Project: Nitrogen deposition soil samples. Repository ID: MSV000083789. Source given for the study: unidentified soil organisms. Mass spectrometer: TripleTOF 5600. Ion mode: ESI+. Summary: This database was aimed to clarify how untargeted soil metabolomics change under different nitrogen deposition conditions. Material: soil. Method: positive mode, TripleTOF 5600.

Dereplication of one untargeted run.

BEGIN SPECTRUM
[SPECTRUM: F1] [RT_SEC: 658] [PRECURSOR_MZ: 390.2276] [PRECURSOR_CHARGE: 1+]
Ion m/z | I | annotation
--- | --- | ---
91.055 | 90 | C7H7+
105.070 | 228 | C8H9+
107.050 | 330 | C7H7O+
109.066 | 34 | 
111.044 | 34 | 
119.086 | 84 | C9H11+
121.065 | 142 | C8H9O+
133.066 | 999 | C9H9O+
135.082 | 75 | C9H11O+
145.066 | 102 | C10H9O+
147.081 | 313 | C10H11O+
155.071 | 53 | C8H11O3+
159.085 | 51 | 
163.075 | 307 | C10H11O2+
165.092 | 43 | C10H13O2+
171.084 | 49 | 
173.082 | 197 | C8H13O4+
181.086 | 171 | C10H13O3+
207.100 | 74 | 
223.135 | 50 | C13H19O3+
331.156 | 45 | C19H23O5+ (loss of C3H9N)
373.184 | 191 | 
END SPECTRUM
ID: Ion formula C22H32NO5+; adduct and structure open.

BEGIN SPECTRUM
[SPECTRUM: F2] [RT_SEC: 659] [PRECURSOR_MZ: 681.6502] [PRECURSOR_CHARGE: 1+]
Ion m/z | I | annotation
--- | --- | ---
100.113 | 43 | C6H14N+
117.139 | 10 | 
364.363 | 99 | 
380.194 | 12 | 
381.385 | 330 | C24H49N2O+
495.259 | 16 | 
496.264 | 38 | 
551.334 | 11 | 
552.331 | 22 | 
607.385 | 12 | 
608.402 | 29 | 
608.432 | 12 | 
643.584 | 18 | 
645.632 | 999 | C42H81N2O2+ (loss of 2 H2O)
663.643 | 298 | C42H83N2O3+ (loss of H2O)
664.453 | 91 | 
681.653 | 450 | C42H85N2O4+ (precursor)
END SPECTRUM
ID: Ion C42H85N2O4+, likely [M+H]+ of C42H84N2O4; structure open.
Structure candidates for C42H84N2O4 [M+H]+, most likely first: CCCCCCC(O)CCCCCCCCCCC(=O)NCCCCCCNC(=O)CCCCCCCCCCC(O)CCCCCC, p=0.46; CCCCCCCCC(O)CCCCCCCCC(=O)NCCCCCCNC(=O)CCCCCCCCC(O)CCCCCCCC, p=0.05; other, p=0.49

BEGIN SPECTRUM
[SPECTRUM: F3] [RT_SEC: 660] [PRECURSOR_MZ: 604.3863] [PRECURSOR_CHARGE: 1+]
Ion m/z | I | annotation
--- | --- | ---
60.083 | 20 | 
71.084 | 30 | 
87.044 | 90 | C4H7O2+
107.049 | 27 | 
121.069 | 19 | 
133.065 | 10 | 
133.101 | 61 | C10H13+
163.078 | 135 | 
177.129 | 612 | C12H17O+
207.101 | 504 | C12H15O3+
219.138 | 91 | C14H19O2+
263.165 | 999 | C16H23O3+
269.251 | 43 | 
381.288 | 70 | C19H41O7+
475.217 | 38 | 
475.236 | 286 | C26H35O8+
531.287 | 81 | 
550.498 | 62 | 
586.530 | 85 | 
604.389 | 432 | C34H54NO8+ (precursor)
END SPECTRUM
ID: Cc1cc(CCC(=O)OCCOCCOCCOC(=O)CCc2cc(C)c(O)c(C(C)(C)C)c2)cc(C(C)(C)C)c1O or a close isomer (C34H50O8, [M+NH4]+). Likely class: Benzene and substituted derivatives.
Structure candidates for C34H50O8 [M+NH4]+, most likely first: Cc1cc(CCC(=O)OCCOCCOCCOC(=O)CCc2cc(C)c(O)c(C(C)(C)C)c2)cc(C(C)(C)C)c1O, p=0.40; Cc1cc(O)c(C(C)(C)C)cc1CCC(=O)OCCOCCOCCOC(=O)CCc1cc(C(C)(C)C)c(O)cc1C, p=0.05; other, p=0.55

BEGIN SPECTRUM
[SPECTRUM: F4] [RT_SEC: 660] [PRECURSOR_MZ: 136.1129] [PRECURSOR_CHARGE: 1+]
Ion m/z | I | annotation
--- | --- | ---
62.018 | 62 | 
65.040 | 340 | C5H5+ (loss of C4H9N)
67.056 | 17 | 
68.984 | 95 | 
77.040 | 200 | C6H5+ (loss of C3H9N)
78.032 | 18 | 
79.055 | 208 | C6H7+ (loss of C3H7N)
80.050 | 224 | C5H6N+ (loss of C4H8)
90.047 | 60 | 
91.054 | 999 | C7H7+ (loss of C2H7N)
92.048 | 65 | C6H6N+ (loss of C3H8)
93.058 | 81 | 
94.062 | 56 | 
104.054 | 64 | 
106.064 | 150 | C7H8N+ (loss of C2H6)
109.009 | 228 | 
119.048 | 193 | 
120.082 | 610 | C8H10N+ (loss of CH4)
121.089 | 925 | 
134.096 | 37 | 
136.112 | 660 | C9H14N+ (precursor)
END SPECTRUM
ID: Ion formula C9H14N+; adduct and structure open.

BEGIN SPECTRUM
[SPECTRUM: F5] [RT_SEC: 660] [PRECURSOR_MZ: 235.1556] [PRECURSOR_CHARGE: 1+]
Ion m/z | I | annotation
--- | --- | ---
45.036 | 246 | 
57.074 | 243 | 
73.029 | 999 | C3H5O2+
79.057 | 41 | 
89.062 | 195 | 
133.086 | 27 | 
198.914 | 32 | 
END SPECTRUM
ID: Ion C11H23O5+, likely [M+H]+ of C11H22O5; structure open.
Structure candidates for C11H22O5 [M+H]+, most likely first: 2-[2-(2-butoxyethoxy)ethoxy]ethyl formate, CCCCOCCOCCOCCOC=O, p=0.20; other, p=0.80

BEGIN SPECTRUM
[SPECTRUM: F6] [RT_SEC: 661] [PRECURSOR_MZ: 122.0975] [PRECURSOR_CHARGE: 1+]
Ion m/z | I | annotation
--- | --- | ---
41.041 | 37 | 
42.038 | 13 | 
50.017 | 19 | 
51.026 | 34 | 
53.039 | 59 | C4H5+ (loss of C4H7N)
65.041 | 50 | 
66.047 | 26 | 
68.050 | 16 | 
77.039 | 408 | C6H5+ (loss of C2H7N)
78.033 | 46 | C5H4N+ (loss of C3H8)
79.054 | 453 | C6H7+ (loss of C2H5N)
80.050 | 35 | C5H6N+ (loss of C3H6)
80.061 | 15 | 
81.070 | 44 | C6H9+ (loss of C2H3N)
91.052 | 21 | 
92.049 | 45 | C6H6N+ (loss of C2H6)
93.056 | 13 | 
94.066 | 15 | 
106.064 | 273 | C7H8N+ (loss of CH4)
107.073 | 168 | 
120.080 | 81 | 
122.096 | 999 | C8H12N+ (precursor)
END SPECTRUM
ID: Ion C8H12N+, likely [M+H]+ of C8H11N; structure open.
Structure candidates for C8H11N [M+H]+, most likely first: 2,4,6-Trimethylpyridine, Cc1cc(C)nc(C)c1, p=0.28; 2,3,6-trimethylpyridine, Cc1ccc(C)c(C)n1, p=0.06; 2,3,5-Trimethylpyridine, Cc1cnc(C)c(C)c1, p=0.04; other, p=0.62

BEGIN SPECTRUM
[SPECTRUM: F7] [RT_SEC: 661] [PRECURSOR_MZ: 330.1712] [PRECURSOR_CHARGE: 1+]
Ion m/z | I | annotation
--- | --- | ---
77.040 | 78 | C6H5+
79.056 | 149 | 
91.055 | 297 | C7H7+
103.056 | 100 | C8H7+
105.071 | 753 | 
107.049 | 557 | C7H7O+
115.054 | 151 | C9H7+
117.073 | 60 | 
121.066 | 364 | C8H9O+
131.049 | 180 | 
131.090 | 62 | 
133.065 | 999 | C9H9O+
144.057 | 67 | 
145.065 | 128 | C10H9O+
147.083 | 142 | 
159.080 | 279 | C11H11O+
163.075 | 584 | C10H11O2+
171.082 | 83 | C12H11O+
177.091 | 184 | 
189.092 | 236 | C12H13O2+
207.104 | 67 | 
277.116 | 57 | 
END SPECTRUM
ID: Level 3: C19H20O4 | [M+NH4]+ | 2,2`-{Methylenebis[(4,1-phenylene)oxymethylene]}bis(oxirane) or isomer | c1cc(Cc2ccc(OCC3CO3)cc2)ccc1OCC1CO1

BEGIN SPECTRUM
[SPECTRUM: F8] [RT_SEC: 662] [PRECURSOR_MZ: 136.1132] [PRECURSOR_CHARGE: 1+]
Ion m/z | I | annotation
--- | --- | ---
51.028 | 52 | 
63.028 | 48 | 
65.040 | 428 | C5H5+ (loss of C4H9N)
67.056 | 39 | 
77.041 | 227 | 
78.047 | 21 | 
79.056 | 214 | 
80.050 | 22 | 
80.063 | 70 | 
91.056 | 999 | C7H7+ (loss of C2H7N)
93.058 | 35 | 
93.071 | 23 | 
106.065 | 124 | C7H8N+ (loss of C2H6)
107.076 | 87 | 
108.008 | 50 | 
109.013 | 107 | 
119.050 | 197 | 
120.080 | 661 | C8H10N+ (loss of CH4)
121.089 | 855 | 
134.094 | 14 | 
136.110 | 391 | 
END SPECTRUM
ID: Ion formula C9H14N+; adduct and structure open.

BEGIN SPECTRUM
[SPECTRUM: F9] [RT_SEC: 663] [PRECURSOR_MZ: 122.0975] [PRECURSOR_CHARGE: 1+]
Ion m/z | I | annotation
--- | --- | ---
41.042 | 19 | 
51.027 | 24 | 
53.041 | 55 | 
65.040 | 46 | C5H5+ (loss of C3H7N)
66.048 | 37 | 
67.055 | 13 | 
77.040 | 288 | C6H5+ (loss of C2H7N)
78.035 | 36 | C5H4N+ (loss of C3H8)
78.046 | 13 | 
79.056 | 376 | C6H7+ (loss of C2H5N)
80.049 | 42 | C5H6N+ (loss of C3H6)
81.072 | 52 | 
92.050 | 40 | C6H6N+ (loss of C2H6)
93.068 | 11 | 
94.064 | 31 | C6H8N+ (loss of C2H4)
103.055 | 16 | 
105.058 | 11 | 
105.073 | 11 | 
106.065 | 309 | C7H8N+ (loss of CH4)
107.074 | 186 | 
120.082 | 106 | 
122.097 | 999 | C8H12N+ (precursor)
END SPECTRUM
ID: Ion C8H12N+, likely [M+H]+ of C8H11N; structure open. Likely class: Pyridines and derivatives.
Structure candidates for C8H11N [M+H]+, most likely first: 2,4,6-Trimethylpyridine, Cc1cc(C)nc(C)c1, p=0.28; 2,3,6-trimethylpyridine, Cc1ccc(C)c(C)n1, p=0.06; 2,3,5-Trimethylpyridine, Cc1cnc(C)c(C)c1, p=0.04; other, p=0.62

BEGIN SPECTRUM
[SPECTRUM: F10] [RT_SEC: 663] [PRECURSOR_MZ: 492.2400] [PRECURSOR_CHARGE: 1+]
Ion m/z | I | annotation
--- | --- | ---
105.072 | 246 | C8H9+
107.048 | 184 | C7H7O+
107.054 | 75 | 
121.065 | 113 | C8H9O+
131.084 | 52 | C10H11+
133.065 | 376 | C9H9O+
145.066 | 277 | C10H9O+
147.081 | 115 | C10H11O+
159.083 | 229 | 
163.075 | 680 | C10H11O2+
171.081 | 85 | C12H11O+
177.091 | 73 | C11H13O2+
189.097 | 210 | 
207.100 | 58 | 
267.097 | 58 | 
277.123 | 54 | C19H17O2+
295.122 | 65 | 
321.161 | 72 | 
325.146 | 117 | C20H21O4+
339.156 | 65 | 
457.188 | 65 | 
492.240 | 999 | C29H34NO6+ (precursor)
END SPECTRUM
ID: Ion C29H34NO6+, likely [M+NH4]+ of C29H30O6; structure open.

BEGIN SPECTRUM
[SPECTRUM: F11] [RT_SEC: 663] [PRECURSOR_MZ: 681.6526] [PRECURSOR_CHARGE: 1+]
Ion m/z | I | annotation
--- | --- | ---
100.112 | 47 | C6H14N+
117.139 | 10 | 
364.362 | 53 | C24H46NO+
381.383 | 387 | C24H49N2O+
627.621 | 12 | 
645.629 | 999 | C42H81N2O2+ (loss of 2 H2O)
646.639 | 19 | 
663.641 | 286 | C42H83N2O3+ (loss of H2O)
664.456 | 13 | 
681.650 | 476 | C42H85N2O4+ (precursor)
END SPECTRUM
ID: Ion C42H85N2O4+, likely [M+H]+ of C42H84N2O4; structure open.
Structure candidates for C42H84N2O4 [M+H]+, most likely first: CCCCCCC(O)CCCCCCCCCCC(=O)NCCCCCCNC(=O)CCCCCCCCCCC(O)CCCCCC, p=0.46; CCCCCCCCC(O)CCCCCCCCC(=O)NCCCCCCNC(=O)CCCCCCCCC(O)CCCCCCCC, p=0.05; other, p=0.49

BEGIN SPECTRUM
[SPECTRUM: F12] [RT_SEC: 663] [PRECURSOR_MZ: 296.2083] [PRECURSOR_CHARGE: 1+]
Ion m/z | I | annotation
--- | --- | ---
45.037 | 454 | 
55.053 | 89 | 
55.058 | 22 | 
57.071 | 130 | C4H9+
69.071 | 19 | 
73.030 | 999 | C3H5O2+
73.065 | 13 | 
74.093 | 39 | 
77.039 | 13 | 
87.041 | 28 | 
89.060 | 945 | C4H9O2+
101.096 | 226 | C6H13O+
102.123 | 46 | 
102.131 | 15 | 
107.068 | 31 | 
133.086 | 277 | C6H13O3+
145.120 | 254 | 
149.021 | 37 | 
151.097 | 74 | C6H15O4+
177.113 | 140 | C8H17O4+
195.122 | 347 | C8H19O5+
251.186 | 499 | C12H27O5+ (loss of CH3NO)
END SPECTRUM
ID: Ion C13H30NO6+, likely [M+NH4]+ of C13H26O6; structure open.
Structure candidates for C13H26O6 [M+NH4]+, most likely first: CCCCOCCOCCOCCOCCOC=O (in silico), p=0.22; other, p=0.78

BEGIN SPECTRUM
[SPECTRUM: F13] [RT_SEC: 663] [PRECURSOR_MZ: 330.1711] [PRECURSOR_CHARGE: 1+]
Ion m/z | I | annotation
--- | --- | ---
77.041 | 95 | 
79.056 | 109 | 
91.056 | 337 | C7H7+
103.056 | 113 | C8H7+
105.071 | 879 | 
107.050 | 571 | C7H7O+
115.053 | 156 | C9H7+
117.072 | 160 | C9H9+
121.065 | 345 | C8H9O+
131.049 | 132 | 
131.087 | 139 | 
133.066 | 999 | C9H9O+
145.064 | 163 | C10H9O+
147.081 | 149 | C10H11O+
159.081 | 227 | C11H11O+
163.076 | 713 | C10H11O2+
171.080 | 130 | C12H11O+
177.092 | 137 | 
189.093 | 272 | C12H13O2+
207.101 | 114 | 
235.081 | 84 | 
330.171 | 213 | C19H24NO4+ (precursor)
END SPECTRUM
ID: [M+NH4]+ of C19H20O4. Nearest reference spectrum 2,2`-{Methylenebis[(4,1-phenylene)oxymethylene]}bis(oxirane), c1cc(OCC2CO2)ccc1Cc1ccc(OCC2CO2)cc1; the fit is partial, so an isomer is as likely.

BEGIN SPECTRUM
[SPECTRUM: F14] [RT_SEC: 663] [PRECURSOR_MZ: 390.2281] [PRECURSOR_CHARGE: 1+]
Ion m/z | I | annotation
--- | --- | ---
77.040 | 40 | C6H5+
91.055 | 136 | C7H7+
105.071 | 247 | C8H9+
107.049 | 293 | C7H7O+
109.064 | 38 | 
111.046 | 58 | C6H7O2+
119.087 | 90 | C9H11+
121.065 | 152 | C8H9O+
131.050 | 40 | C9H7O+
133.066 | 999 | C9H9O+
135.081 | 89 | C9H11O+
145.066 | 163 | C10H9O+
147.081 | 347 | C10H11O+
155.069 | 81 | 
163.076 | 318 | C10H11O2+
165.092 | 60 | C10H13O2+
173.082 | 128 | C8H13O4+
181.086 | 245 | C10H13O3+
207.103 | 69 | C12H15O3+
210.070 | 41 | 
223.138 | 45 | 
373.184 | 202 | 
END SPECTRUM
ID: Ion formula C22H32NO5+; adduct and structure open.

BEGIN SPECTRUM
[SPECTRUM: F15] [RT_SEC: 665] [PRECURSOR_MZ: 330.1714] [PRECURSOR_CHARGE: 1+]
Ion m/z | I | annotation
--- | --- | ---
77.039 | 113 | C6H5+
79.055 | 95 | C6H7+
91.055 | 300 | C7H7+
103.055 | 82 | C8H7+
105.071 | 667 | 
107.049 | 672 | C7H7O+
115.054 | 160 | C9H7+
121.064 | 341 | C8H9O+
131.048 | 101 | 
131.087 | 78 | 
133.065 | 999 | C9H9O+
135.079 | 79 | 
145.065 | 153 | C10H9O+
147.080 | 147 | C10H11O+
159.081 | 153 | C11H11O+
161.061 | 66 | 
163.075 | 601 | C10H11O2+
171.081 | 116 | C12H11O+
177.090 | 170 | 
189.092 | 283 | C12H13O2+
237.089 | 73 | 
330.168 | 172 | C19H24NO4+ (precursor)
END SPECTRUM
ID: C19H20O4, [M+NH4]+: 2,2`-{Methylenebis[(4,1-phenylene)oxymethylene]}bis(oxirane) or an isomer (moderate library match). c1cc(OCC2CO2)ccc1Cc1ccc(OCC2CO2)cc1

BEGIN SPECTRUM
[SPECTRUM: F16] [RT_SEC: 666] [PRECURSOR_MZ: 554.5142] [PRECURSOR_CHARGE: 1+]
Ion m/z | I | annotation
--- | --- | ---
79.056 | 18 | 
80.050 | 22 | 
82.067 | 11 | 
83.088 | 15 | 
95.087 | 18 | 
97.100 | 12 | 
109.101 | 11 | 
123.117 | 10 | 
247.245 | 13 | 
252.268 | 198 | C17H34N+
264.267 | 999 | C18H34N+
272.256 | 12 | 
282.276 | 108 | 
506.491 | 111 | C33H64NO2+ (loss of CH4O2)
518.492 | 205 | C34H64NO2+ (loss of 2 H2O)
536.501 | 414 | C34H66NO3+ (loss of H2O)
END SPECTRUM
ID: Ion C34H68NO4+, likely [M+H]+ of C34H67NO4; structure open.

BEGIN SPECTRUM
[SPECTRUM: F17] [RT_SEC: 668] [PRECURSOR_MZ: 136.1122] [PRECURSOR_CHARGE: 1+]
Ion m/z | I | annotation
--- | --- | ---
51.027 | 34 | 
53.044 | 46 | 
63.022 | 25 | 
65.040 | 365 | C5H5+ (loss of C4H9N)
68.982 | 59 | 
77.039 | 255 | C6H5+ (loss of C3H9N)
78.037 | 42 | 
79.056 | 259 | C6H7+ (loss of C3H7N)
89.039 | 45 | 
91.055 | 999 | C7H7+ (loss of C2H7N)
93.057 | 99 | 
94.067 | 23 | 
103.054 | 32 | 
104.048 | 48 | 
105.058 | 49 | 
106.064 | 142 | C7H8N+ (loss of C2H6)
109.009 | 270 | 
118.066 | 43 | 
119.049 | 90 | 
120.082 | 497 | C8H10N+ (loss of CH4)
121.088 | 958 | 
136.112 | 430 | C9H14N+ (precursor)
END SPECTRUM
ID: Ion formula C9H14N+; adduct and structure open.

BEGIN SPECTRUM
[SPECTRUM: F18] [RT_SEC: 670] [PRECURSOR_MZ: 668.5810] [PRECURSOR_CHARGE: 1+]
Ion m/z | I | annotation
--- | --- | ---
97.027 | 13 | 
105.074 | 39 | 
141.129 | 23 | 
145.096 | 15 | 
294.259 | 44 | 
312.256 | 11 | 
384.397 | 50 | 
385.319 | 38 | 
385.332 | 19 | 
386.343 | 38 | 
387.350 | 151 | C23H47O4+
401.361 | 38 | C24H49O4+
402.374 | 39 | 
404.368 | 19 | 
510.451 | 29 | 
639.418 | 16 | 
650.570 | 773 | C40H76NO5+ (loss of H2O)
650.629 | 16 | 
650.655 | 228 | 
668.587 | 999 | C40H78NO6+ (precursor)
END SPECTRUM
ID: Level 4: C40H77NO6 | [M+H]+.

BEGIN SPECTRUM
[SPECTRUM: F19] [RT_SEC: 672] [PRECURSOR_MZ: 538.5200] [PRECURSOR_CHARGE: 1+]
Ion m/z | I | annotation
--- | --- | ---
82.065 | 39 | 
97.101 | 53 | C7H13+
107.084 | 22 | 
147.067 | 71 | 
149.135 | 65 | 
250.253 | 93 | C17H32N+
256.257 | 51 | 
264.269 | 999 | C18H34N+
270.271 | 70 | 
278.284 | 143 | C19H36N+
278.294 | 63 | 
281.048 | 144 | 
282.278 | 207 | C18H36NO+
283.046 | 72 | 
283.057 | 36 | 
520.474 | 73 | 
520.502 | 634 | 
521.130 | 98 | 
522.131 | 24 | 
END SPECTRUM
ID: Level 3: Cer 18:1;O2/16:0 | C34H67NO3 | [M+H]+. Double-bond positions are not determined.

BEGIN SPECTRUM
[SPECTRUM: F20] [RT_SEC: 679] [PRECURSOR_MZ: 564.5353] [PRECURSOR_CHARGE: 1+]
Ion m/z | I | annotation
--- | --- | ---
79.056 | 29 | 
94.071 | 43 | 
135.118 | 30 | 
259.241 | 44 | C19H31+
264.264 | 51 | 
270.274 | 60 | 
276.235 | 97 | C18H30NO+
276.269 | 999 | C19H34N+
277.233 | 30 | 
283.289 | 25 | 
290.280 | 25 | 
294.277 | 178 | C19H36NO+
308.293 | 106 | 
319.280 | 46 | 
324.294 | 26 | 
361.328 | 52 | 
366.339 | 28 | 
371.063 | 28 | 
488.414 | 32 | 
523.426 | 88 | 
528.509 | 63 | 
546.528 | 732 | C36H68NO2+ (loss of H2O)
END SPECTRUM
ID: Ion C36H70NO3+, likely [M+H]+ of C36H69NO3; structure open. Likely class: Sphingolipids.

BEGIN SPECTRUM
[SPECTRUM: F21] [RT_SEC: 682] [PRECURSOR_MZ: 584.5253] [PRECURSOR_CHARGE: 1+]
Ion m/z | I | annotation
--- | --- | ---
69.070 | 118 | C5H9+
71.085 | 23 | 
81.069 | 96 | C6H9+
83.091 | 65 | 
95.088 | 172 | 
109.103 | 93 | 
123.117 | 40 | 
237.150 | 55 | C14H21O3+
251.238 | 85 | C17H31O+
284.298 | 225 | C18H38NO+
298.316 | 31 | 
299.252 | 46 | 
299.279 | 62 | 
308.324 | 125 | 
313.273 | 283 | C19H37O3+
325.272 | 353 | C20H37O3+
548.527 | 167 | 
549.468 | 249 | 
549.490 | 999 | C35H65O4+ (loss of H2O + NH3)
566.529 | 296 | 
566.559 | 740 | 
567.449 | 42 | 
END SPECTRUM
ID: Ion formula C35H70NO5+; adduct and structure open.

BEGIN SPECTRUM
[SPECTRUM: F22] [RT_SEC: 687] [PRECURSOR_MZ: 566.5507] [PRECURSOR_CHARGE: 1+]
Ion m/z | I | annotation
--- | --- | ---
57.073 | 15 | 
60.047 | 15 | 
69.071 | 11 | 
95.087 | 25 | 
107.048 | 13 | 
147.081 | 39 | 
163.074 | 58 | 
220.165 | 39 | 
254.281 | 10 | 
264.266 | 21 | 
278.283 | 22 | 
284.291 | 44 | 
296.297 | 34 | 
324.322 | 23 | 
324.343 | 23 | 
530.528 | 89 | C36H68NO+ (loss of 2 H2O)
548.542 | 999 | C36H70NO2+ (loss of H2O)
566.555 | 115 | C36H72NO3+ (precursor)
END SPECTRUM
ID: Ion formula C36H72NO3+; adduct and structure open.

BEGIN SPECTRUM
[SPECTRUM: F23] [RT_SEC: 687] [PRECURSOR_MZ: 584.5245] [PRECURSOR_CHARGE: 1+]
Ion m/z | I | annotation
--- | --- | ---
57.075 | 34 | 
67.058 | 43 | 
69.072 | 37 | 
71.088 | 51 | 
83.089 | 62 | 
85.106 | 31 | 
95.087 | 80 | C7H11+
97.103 | 33 | 
107.087 | 31 | 
116.964 | 37 | 
237.220 | 40 | C16H29O+
284.299 | 57 | 
285.237 | 70 | 
311.257 | 619 | C19H35O3+
313.272 | 562 | C19H37O3+
325.278 | 81 | 
327.287 | 122 | C20H39O3+
548.538 | 167 | 
549.490 | 999 | C35H65O4+ (loss of H2O + NH3)
566.547 | 223 | 
566.566 | 45 | 
584.526 | 145 | C35H70NO5+ (precursor)
END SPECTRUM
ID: [M+NH4]+ of DG 16:0_16:1, C35H66O5 (rule-based lipid annotation). Double-bond positions are not determined.

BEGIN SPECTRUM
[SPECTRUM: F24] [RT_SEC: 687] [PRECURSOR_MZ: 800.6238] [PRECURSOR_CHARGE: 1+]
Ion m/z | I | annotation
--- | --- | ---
95.088 | 57 | 
100.114 | 99 | 
184.072 | 22 | 
339.288 | 770 | C21H39O3+
355.303 | 62 | C25H39O+
384.320 | 200 | 
384.343 | 22 | 
385.340 | 54 | 
401.353 | 335 | 
523.445 | 38 | 
523.476 | 126 | C33H63O4+
603.495 | 14 | 
603.528 | 284 | 
603.553 | 170 | 
621.543 | 76 | C39H73O5+
665.554 | 22 | 
665.587 | 999 | 
683.590 | 108 | C41H79O7+
683.616 | 231 | C42H83O6+
701.570 | 80 | C44H77O6+ (loss of CH9NO4)
701.623 | 575 | 
800.627 | 179 | C45H86NO10+ (precursor)
END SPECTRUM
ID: Level 4: C45H86NO10+.

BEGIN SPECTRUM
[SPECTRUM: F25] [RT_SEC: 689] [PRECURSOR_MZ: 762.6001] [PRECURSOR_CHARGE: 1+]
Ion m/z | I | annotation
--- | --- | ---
184.072 | 474 | C5H15NO4P+
384.322 | 200 | 
385.327 | 202 | 
386.335 | 83 | 
401.359 | 194 | 
402.356 | 158 | C23H48NO4+
403.355 | 60 | C27H47O2+
565.514 | 72 | 
663.576 | 47 | 
665.612 | 47 | C42H81O5+ (loss of H4NO3P)
666.570 | 47 | 
667.601 | 947 | 
681.590 | 63 | 
685.619 | 380 | 
702.624 | 144 | 
703.617 | 632 | 
704.613 | 96 | 
704.654 | 64 | 
745.337 | 50 | 
745.358 | 124 | 
746.351 | 66 | 
762.595 | 999 | C42H85NO8P+ (precursor)
END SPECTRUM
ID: phosphatidylcholine; PC 34:0; C42H84NO8P; [M+H]+. Sum composition; the individual chains are not resolved.
